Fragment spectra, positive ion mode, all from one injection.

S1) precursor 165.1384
  '70.0654' '20' <C4H8N+ (C6H9N lost)>
  '95.0853' '3'
  '96.0806' '4' <C6H10N+ (C4H7N lost)>
  '109.0644' '3'
  '120.0809' '5' <C8H10N+ (C2H7N lost)>
  '123.0803' '5'
  '137.0960' '4'
  '147.0802' '3'
  '148.1119' '100' <C10H14N+ (NH3 lost)>
  '165.1386' '26' <C10H17N2+ (precursor)>
Result: Likely formula C10H16N2 ([M+H]+, ion C10H17N2+). RT 62 s.

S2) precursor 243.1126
  '70.0654' '20' <C4H8N+ (C10H7NO2 lost)>
  '86.0965' '6'
  '93.0699' '4'
  '112.0868' '19'
  '121.0647' '100' <C8H9O+ (C6H6N2O lost)>
  '123.0551' '8' <C6H7N2O+ (C8H8O lost)>
  '143.0637' '4'
  '197.1268' '3'
  '243.1117' '12' <C14H15N2O2+ (precursor)>
Result: The ion is C14H15N2O2+. RT 31 s.

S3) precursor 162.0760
  '56.0499' '4' <C3H6N+ (C3H6O4 lost)>
  '57.0339' '4' <C3H5O+ (C3H7NO3 lost)>
  '60.0448' '21' <C2H6NO+ (C4H6O3 lost)>
  '60.0812' '75' <C3H10N+ (C3H2O4 lost)>
  '69.0337' '7' <C4H5O+ (C2H7NO3 lost)>
  '70.0654' '46' <C4H8N+ (C2H4O4 lost)>
  '71.0494' '4'
  '72.0446' '38' <C3H6NO+ (C3H6O3 lost)>
  '73.0286' '4' <C3H5O2+ (C3H7NO2 lost)>
  '84.0444' '45' <C4H6NO+ (C2H6O3 lost)>
  '85.0284' '36' <C4H5O2+ (C2H7NO2 lost)>
  '96.0443' '11' <C5H6NO+ (CH6O3 lost)>
  '97.0284' '16' <C5H5O2+ (CH7NO2 lost)>
  '98.0600' '13' <C5H8NO+ (CH2O2 + H2O lost)>
  '101.0232' '5' <C4H5O3+ (C2H7NO lost)>
  '102.0912' '23'
  '103.0389' '100' <C4H7O3+ (C2H5NO lost)>
  '112.0867' '8'
  '114.0548' '32' <C5H8NO2+ (CH4O2 lost)>
  '115.0388' '5' <C5H7O3+ (CH5NO lost)>
  '126.0549' '13' <C6H8NO2+ (2 H2O lost)>
  '127.0389' '7' <C6H7O3+ (H2O + NH3 lost)>
  '132.0654' '7' <C5H10NO3+ (CH2O lost)>
  '144.0654' '22' <C6H10NO3+ (H2O lost)>
  '144.1131' '3'
  '156.9746' '57'
  '157.0344' '9'
  '162.0758' '56' <C6H12NO4+ (precursor)>
Result: The ion is C6H12NO4+. RT 18 s.
Candidates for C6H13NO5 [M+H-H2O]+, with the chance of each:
  Glucosamine, NC1C(O)OC(CO)C(O)C1O, p=0.15
  2-amino-6-(hydroxymethyl)oxane-3,4,5-triol, NC1OC(CO)C(O)C(O)C1O, p=0.11
  3-amino-3-deoxy-glucopyranose, NC1C(O)C(O)OC(CO)C1O, p=0.07
  other, p=0.67

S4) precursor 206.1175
  '52.0593' '6'
  '70.0653' '25' <C4H8N+ (C8H8O2 lost)>
  '137.0596' '64' <C8H9O2+ (C4H7N lost)>
  '176.0387' '7'
  '191.0939' '11' <C11H13NO2+•>
  '206.1176' '100' <C12H16NO2+ (precursor)>
Result: The ion is C12H16NO2+. RT 109 s.

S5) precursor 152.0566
  '108.0807' '1'
  '109.0510' '1' <C4H5N4+ (HNCO lost)>
  '110.0348' '3' <C4H4N3O+ (CH2N2 lost)>
  '124.1119' '1'
  '128.0453' '3'
  '134.0598' '1'
  '135.0300' '3' <C5H3N4O+ (NH3 lost)>
  '152.0566' '100' <C5H6N5O+ (precursor)>
Result: The ion is C5H6N5O+. RT 24 s.

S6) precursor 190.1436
  '56.9653' '6'
  '88.0393' '19' <C3H6NO2+ (C6H14O lost)>
  '95.0855' '30' <C7H11+ (C2H9NO3 lost)>
  '103.0476' '5'
  '112.1120' '53' <C7H14N+ (C2H6O3 lost)>
  '126.1276' '9' <C8H16N+ (CH2O2 + H2O lost)>
  '130.1226' '100' <C7H16NO+ (C2H4O2 lost)>
  '136.0173' '10'
  '137.0954' '11' <C9H13O+ (2 H2O + NH3 lost)>
  '145.0225' '12'
  '154.1229' '7' <C9H16NO+ (2 H2O lost)>
  '155.1080' '5'
  '159.0200' '11'
  '162.0549' '44'
  '167.0320' '6'
  '168.0255' '19'
  '172.1326' '35' <C9H18NO2+ (H2O lost)>
  '176.0392' '8'
  '190.1436' '19' <C9H20NO3+ (precursor)>
Result: Likely formula C9H19NO3 ([M+H]+, ion C9H20NO3+). RT 108 s.
Candidates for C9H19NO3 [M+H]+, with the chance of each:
  CCCCCC(O)C(N)CC(=O)O (in silico), p=0.12
  CCCCC(O)CC(N)CC(=O)O (in silico), p=0.05
  other, p=0.83

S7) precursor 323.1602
  '55.0471' '5'
  '66.0728' '6'
  '105.0337' '8' <C7H5O+>
  '144.0805' '100' <C10H10N+ (C6H13NO5 lost)>
  '175.1065' '7'
  '185.1079' '11' <C12H13N2+ (C4H10O5 lost)>
  '242.0386' '7'
  '276.1228' '18' <C15H18NO4+ (CH5NO lost)>
  '288.1223' '10' <C16H18NO4+ (H2O + NH3 lost)>
  '305.1500' '10' <C16H21N2O4+ (H2O lost)>
Result: Likely formula C16H22N2O5 ([M+H]+, ion C16H23N2O5+). RT 70 s.
Candidates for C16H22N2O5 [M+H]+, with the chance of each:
  OCC1OC(O)C(NCCc2c[nH]c3ccccc23)C(O)C1O (in silico), p=0.07
  NCCc1cn(C2OC(CO)C(O)C(O)C2O)c2ccccc12, p=0.06
  OCC1OC(NCCc2c[nH]c3ccccc23)C(O)C(O)C1O (in silico), p=0.03
  other, p=0.84

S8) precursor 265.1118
  '70.0654' '9' <C4H8N+ (C8H9N3OS lost)>
  '75.9167' '5'
  '76.9652' '4'
  '81.0446' '6' <C4H5N2+ (C8H12N2OS lost)>
  '95.0857' '6' <C7H11+ (C5H6N4OS lost)>
  '109.1010' '7' <C8H13+ (C4H4N4OS lost)>
  '122.0711' '100' <C6H8N3+ (C6H9NOS lost)>
  '144.0476' '15' <C6H10NOS+ (C6H7N3 lost)>
  '165.0069' '5'
  '247.1072' '15'
  '261.8544' '6'
  '265.1085' '5'
Result: The ion is C12H17N4OS+. RT 44 s.

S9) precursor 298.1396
  '68.0498' '4' <C4H6N+>
  '69.0575' '7'
  '70.0654' '16' <C4H8N+>
  '72.0558' '4'
  '73.0636' '11'
  '111.0789' '3'
  '112.0868' '18' <C5H10N3+ (C8H10O5 lost)>
  '128.0815' '2'
  '129.0896' '6'
  '130.0973' '4' <C5H12N3O+ (C8H8O4 lost)>
  '155.0337' '2'
  '164.0704' '2' <C9H10NO2+ (C4H10N2O3 lost)>
  '169.0495' '5' <C8H9O4+ (C5H11N3O lost)>
  '177.0543' '2' <C10H9O3+ (C3H11N3O2 lost)>
  '178.0859' '3' <C10H12NO2+ (C3H8N2O3 lost)>
  '179.0699' '3' <C10H11O3+ (C3H9N3O2 lost)>
  '188.0704' '4' <C11H10NO2+ (C2H10N2O3 lost)>
  '192.0657' '3' <C10H10NO3+ (C3H10N2O2 lost)>
  '206.0810' '33' <C11H12NO3+ (C2H8N2O2 lost)>
  '209.0807' '4' <C11H13O4+ (C2H7N3O lost)>
  '221.0801' '2' <C12H13O4+ (CH7N3O lost)>
  '224.0916' '43' <C11H14NO4+ (C2H6N2O lost)>
  '230.0917' '2' <C12H12N3O2+ (CH8O3 lost)>
  '238.1069' '6' <C12H16NO4+ (CH4N2O lost)>
  '248.1027' '10' <C12H14N3O3+ (CH6O2 lost)>
  '266.1129' '6' <C12H16N3O4+ (CH4O lost)>
  '280.1284' '6' <C13H18N3O4+ (H2O lost)>
  '298.1393' '100' <C13H20N3O5+ (precursor)>
Result: The ion is C13H20N3O5+. RT 23 s.

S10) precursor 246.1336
  '69.0702' '3'
  '72.0810' '10' <C4H10N+ (C7H10O5 lost)>
  '84.0809' '10' <C5H10N+ (C6H10O5 lost)>
  '85.0286' '4' <C4H5O2+ (C7H15NO3 lost)>
  '86.0965' '31' <C5H12N+ (C6H8O5 lost)>
  '87.0314' '14'
  '88.0393' '6' <C3H6NO2+ (C8H14O3 lost)>
  '98.0965' '5' <C6H12N+ (C5H8O5 lost)>
  '99.0439' '4' <C5H7O2+ (C6H13NO3 lost)>
  '102.0912' '10' <C5H12NO+ (C6H8O4 lost)>
  '106.0861' '5' <C4H12NO2+ (C7H8O3 lost)>
  '112.1121' '4' <C7H14N+ (C4H6O5 lost)>
  '129.1022' '5'
  '130.0859' '4' <C6H12NO2+ (C5H8O3 lost)>
  '131.0576' '29'
  '132.1018' '4'
  '146.1174' '9' <C7H16NO2+ (C4H4O3 lost)>
  '158.0811' '4'
  '164.1069' '6' <C10H14NO+ (CH6O4 lost)>
  '172.0959' '3'
  '182.1174' '22' <C10H16NO2+ (CH2O2 + H2O lost)>
  '190.0704' '4'
  '200.1279' '100' <C10H18NO3+ (CH2O2 lost)>
  '210.1119' '4' <C11H16NO3+ (2 H2O lost)>
  '218.1388' '12' <C10H20NO4+ (CO lost)>
  '228.1228' '43' <C11H18NO4+ (H2O lost)>
  '229.1547' '9'
  '246.1328' '34' <C11H20NO5+ (precursor)>
Result: The ion is C11H20NO5+. RT 25 s.

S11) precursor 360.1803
  '70.0654' '3'
  '81.0698' '13' <C6H9+>
  '84.0807' '6' <C5H10N+>
  '102.0913' '20' <C5H12NO+>
  '106.0860' '14' <C4H12NO2+>
  '115.0384' '5' <C5H7O3+>
  '123.1168' '27' <C9H15+>
  '146.1175' '100' <C7H16NO2+>
  '159.0649' '6' <C7H11O4+>
  '172.1331' '5' <C9H18NO2+ (C11H8O3 lost)>
  '260.1487' '4' <C12H22NO5+ (C8H4 lost)>
Result: Ion formula probably C20H26NO5+. RT 149 s.

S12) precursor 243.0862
  '57.0704' '9' <C4H9+ (C7H6O6 lost)>
  '61.0289' '14' <C2H5O2+ (C9H10O4 lost)>
  '81.0701' '8' <C6H9+ (C5H6O6 lost)>
  '91.0542' '13' <C7H7+ (C4H8O6 lost)>
  '95.0492' '8' <C6H7O+ (C5H8O5 lost)>
  '102.0914' '26'
  '109.0648' '8' <C7H9O+ (C4H6O5 lost)>
  '119.0487' '7' <C8H7O+ (C3H8O5 lost)>
  '123.0436' '16' <C7H7O2+ (C4H8O4 lost)>
  '123.1166' '15'
  '133.0282' '10' <C8H5O2+ (C3H10O4 lost)>
  '137.0598' '16' <C8H9O2+ (C3H6O4 lost)>
  '140.0466' '76' <C7H8O3+•>
  '153.0654' '7'
  '155.0703' '100' <C8H11O3+ (C3H4O3 lost)>
  '165.0544' '18' <C9H9O3+ (C2H6O3 lost)>
  '180.0419' '10' <C9H8O4+•>
  '181.0491' '76' <C9H9O4+ (C2H6O2 lost)>
  '185.0492' '7'
  '193.0492' '34' <C10H9O4+ (CH6O2 lost)>
  '193.1385' '33'
  '195.0652' '15' <C10H11O4+ (CH4O2 lost)>
  '197.0802' '9' <C10H13O4+ (CH2O2 lost)>
  '202.1067' '15'
  '207.0648' '32' <C11H11O4+ (2 H2O lost)>
  '215.0588' '13'
  '225.0764' '11' <C11H13O5+ (H2O lost)>
  '243.0866' '19' <C11H15O6+ (precursor)>
Result: Likely formula C11H14O6 ([M+H]+, ion C11H15O6+). RT 61 s.
Candidates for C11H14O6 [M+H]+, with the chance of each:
  2,3-dihydroxy-1-(4-hydroxy-3,5-dimethoxyphenyl)propan-1-one, COc1cc(C(=O)C(O)CO)cc(OC)c1O, p=0.48
  methyl 2-hydroxy-2-(4-hydroxy-3,5-dimethoxyphenyl)acetate, COC(=O)C(O)c1cc(OC)c(O)c(OC)c1, p=0.04
  other, p=0.48

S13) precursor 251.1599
  '70.0655' '4' <C4H8N+ (C6H15NO5 lost)>
  '72.0810' '100' <C4H10N+ (C6H13NO5 lost)>
  '84.0810' '7' <C5H10N+ (C5H13NO5 lost)>
  '181.0343' '24'
  '194.9436' '3'
  '198.1122' '27' <C10H16NO3+ (2 H2O + NH3 lost)>
  '199.0449' '29'
  '207.0502' '24'
  '215.1385' '10' <C10H19N2O3+ (2 H2O lost)>
  '216.1229' '34' <C10H18NO4+ (H2O + NH3 lost)>
  '225.0613' '13'
  '232.9249' '9'
  '233.1492' '12' <C10H21N2O4+ (H2O lost)>
  '234.1331' '7' <C10H20NO5+ (NH3 lost)>
  '251.1602' '28' <C10H23N2O5+ (precursor)>
Result: Likely formula C10H22N2O5 ([M+H]+, ion C10H23N2O5+). RT 14 s.

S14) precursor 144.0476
  '55.0548' '2' <C4H7+ (C2H3NOS lost)>
  '58.0655' '5' <C3H8N+ (C3H2OS lost)>
  '59.0734' '3'
  '69.0337' '2' <C4H5O+ (C2H5NS lost)>
  '70.0654' '44' <C4H8N+ (C2H2OS lost)>
  '71.0494' '4' <C4H7O+ (C2H3NS lost)>
  '72.0447' '3' <C3H6NO+ (C3H4S lost)>
  '81.0336' '2'
  '84.0443' '3' <C4H6NO+ (C2H4S lost)>
  '84.0808' '6' <C5H10N+ (COS lost)>
  '84.9598' '9'
  '85.0285' '1'
  '85.0648' '9' <C5H9O+ (CHNS lost)>
  '88.0758' '2'
  '96.0444' '3' <C5H6NO+ (CH4S lost)>
  '97.0284' '7'
  '98.0600' '7' <C5H8NO+ (CH2S lost)>
  '98.0963' '2'
  '99.0440' '2'
  '102.9704' '2'
  '103.0543' '2'
  '112.0869' '5'
  '113.0292' '9'
  '120.0195' '4'
  '121.0164' '2'
  '126.0371' '11' <C6H8NS+ (H2O lost)>
  '126.0547' '2'
  '144.0477' '100' <C6H10NOS+ (precursor)>
Result: The ion is C6H10NOS+. RT 22 s.

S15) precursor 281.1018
  '55.0183' '13' <C3H3O+>
  '70.0654' '22'
  '81.0336' '100' <C5H5O+>
  '84.9598' '17'
  '112.0869' '14'
  '176.0833' '14' <C11H12O2+•>
  '181.0860' '14' <C10H13O3+ (C4H4O3 lost)>
  '182.0572' '10' <C9H10O4+•>
  '191.0697' '24' <C11H11O3+ (C3H6O3 lost)>
  '195.1022' '12' <C11H15O3+ (C3H2O3 lost)>
  '197.0809' '13' <C10H13O4+ (C4H4O2 lost)>
  '203.0692' '10'
  '204.0777' '34' <C12H12O3+•>
  '205.0488' '11' <C11H9O4+ (C3H8O2 lost)>
  '206.0568' '21' <C11H10O4+•>
  '207.1015' '11' <C12H15O3+ (C2H2O3 lost)>
  '209.0809' '15' <C11H13O4+ (C3H4O2 lost)>
  '219.0665' '11'
  '220.0732' '18' <C12H12O4+•>
  '221.0804' '70' <C12H13O4+ (C2H4O2 lost)>
  '223.0955' '18' <C12H15O4+ (C2H2O2 lost)>
  '234.0882' '16' <C13H14O4+•>
  '235.0964' '28' <C13H15O4+ (CH2O2 lost)>
  '241.0379' '32'
  '250.0843' '11' <C13H14O5+•>
  '259.0489' '10'
  '263.0912' '99' <C14H15O5+ (H2O lost)>
  '281.1015' '29' <C14H17O6+ (precursor)>
Result: Ion C14H17O6+; neutral C14H16O6, RDBE 7; structure open. RT 127 s.

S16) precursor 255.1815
  '70.0654' '100' <C4H8N+ (C8H15N3O2 lost)>
  '112.0868' '74' <C5H10N3+ (C7H13NO2 lost)>
  '145.9792' '4'
  '255.1805' '15' <C12H23N4O2+ (precursor)>
Result: The ion is C12H23N4O2+. Another ion of the same compound would help confirm this. RT 119 s.

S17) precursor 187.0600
  '77.8818' '6'
  '88.0218' '7'
  '127.0387' '69' <C6H7O3+ (C2H4O2 lost)>
  '141.0543' '25' <C7H9O3+ (CH2O2 lost)>
  '155.0338' '100' <C7H7O4+ (CH4O lost)>
  '187.0589' '11' <C8H11O5+ (precursor)>
Result: Likely formula C8H10O5 ([M+H]+, ion C8H11O5+). RT 100 s.
Candidates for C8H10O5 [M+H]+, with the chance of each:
  5,6-dimethoxybenzene-1,2,4-triol, COc1c(O)cc(O)c(O)c1OC, p=0.08
  3,6-dimethoxybenzene-1,2,4-triol, COc1cc(O)c(OC)c(O)c1O (in silico), p=0.07
  2,4-dimethoxybenzene-1,3,5-triol, COc1c(O)cc(O)c(OC)c1O, p=0.04
  4R-Talactone B, COC(=O)CC1=C(O)C(=O)OC1C, p=0.04
  other, p=0.77

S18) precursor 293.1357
  '70.0654' '43' <C4H8N+>
  '112.0869' '18' <C5H10N3+ (C7H7N3O3 lost)>
  '193.1378' '5'
  '219.8906' '4'
  '222.0423' '4'
  '275.1257' '13' <C12H15N6O2+ (H2O lost)>
  '293.1351' '100' <C12H17N6O3+ (precursor)>
Result: Level 4: C12H16N6O3 | [M+H]+. RT 146 s.

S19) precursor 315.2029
  '60.0561' '5'
  '70.0655' '16' <C4H8N+>
  '72.0813' '4' <C4H10N+>
  '81.0700' '6'
  '85.0283' '4'
  '86.0962' '4' <C5H12N+>
  '95.0854' '7'
  '112.0870' '11' <C5H10N3+>
  '115.0866' '5' <C5H11N2O+>
  '116.0704' '17' <C5H10NO2+ (C9H17N3O2 lost)>
  '130.0980' '6' <C5H12N3O+ (C9H15NO3 lost)>
  '141.0909' '62' <C8H13O2+ (C6H14N4O2 lost)>
  '145.8324' '4'
  '149.0598' '7'
  '158.0925' '26' <C6H12N3O2+ (C8H15NO2 lost)>
  '175.1192' '35' <C6H15N4O2+ (C8H12O2 lost)>
  '280.1663' '6'
  '297.1914' '7' <C14H25N4O3+ (H2O lost)>
  '298.1740' '5'
  '315.2024' '100' <C14H27N4O4+ (precursor)>
Result: Level 3: related to the [M+H]+ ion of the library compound, CCCC=CC(=O)NC(CCCNC(=N)N)C(=O)O, with +C2H4O (+44.0262 Da). 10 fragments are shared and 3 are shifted. That gives C14H26N4O4 ([M+H]+). The scaffold is a hypothesis. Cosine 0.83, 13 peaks. RT 140 s.

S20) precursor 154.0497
  '72.9374' '8'
  '84.0448' '3'
  '112.0393' '35' <C5H6NO2+ (C2H2O lost)>
  '113.9636' '13'
  '114.9166' '3'
  '115.8489' '3'
  '131.9740' '6'
  '140.0341' '100' <C6H6NO3+ (CH2 lost)>
  '154.0490' '10' <C7H8NO3+ (precursor)>
Result: Likely formula C7H7NO3 ([M+H]+, ion C7H8NO3+). RT 88 s.

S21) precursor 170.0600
  '51.0320' '5'
  '76.0361' '6'
  '115.0546' '7' <C9H7+ (C2HNO lost)>
  '142.0652' '22' <C10H8N+ (CO lost)>
  '155.0339' '7'
  '170.0598' '100' <C11H8NO+ (precursor)>
Result: The ion is C11H8NO+. RT 52 s.
Candidates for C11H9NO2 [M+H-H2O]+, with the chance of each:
  Indoleacrylic acid, O=C(O)C=Cc1c[nH]c2ccccc12, p=0.30
  other, p=0.70

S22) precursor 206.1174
  '70.0654' '23' <C4H8N+ (C8H8O2 lost)>
  '81.0574' '2'
  '137.0596' '71' <C8H9O2+ (C4H7N lost)>
  '191.0938' '16' <C11H13NO2+•>
  '206.1174' '100' <C12H16NO2+ (precursor)>
Result: The ion is C12H16NO2+. RT 86 s.

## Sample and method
Source given for the study: environmental samples
Mass spectrometer: Q Exactive
Preparation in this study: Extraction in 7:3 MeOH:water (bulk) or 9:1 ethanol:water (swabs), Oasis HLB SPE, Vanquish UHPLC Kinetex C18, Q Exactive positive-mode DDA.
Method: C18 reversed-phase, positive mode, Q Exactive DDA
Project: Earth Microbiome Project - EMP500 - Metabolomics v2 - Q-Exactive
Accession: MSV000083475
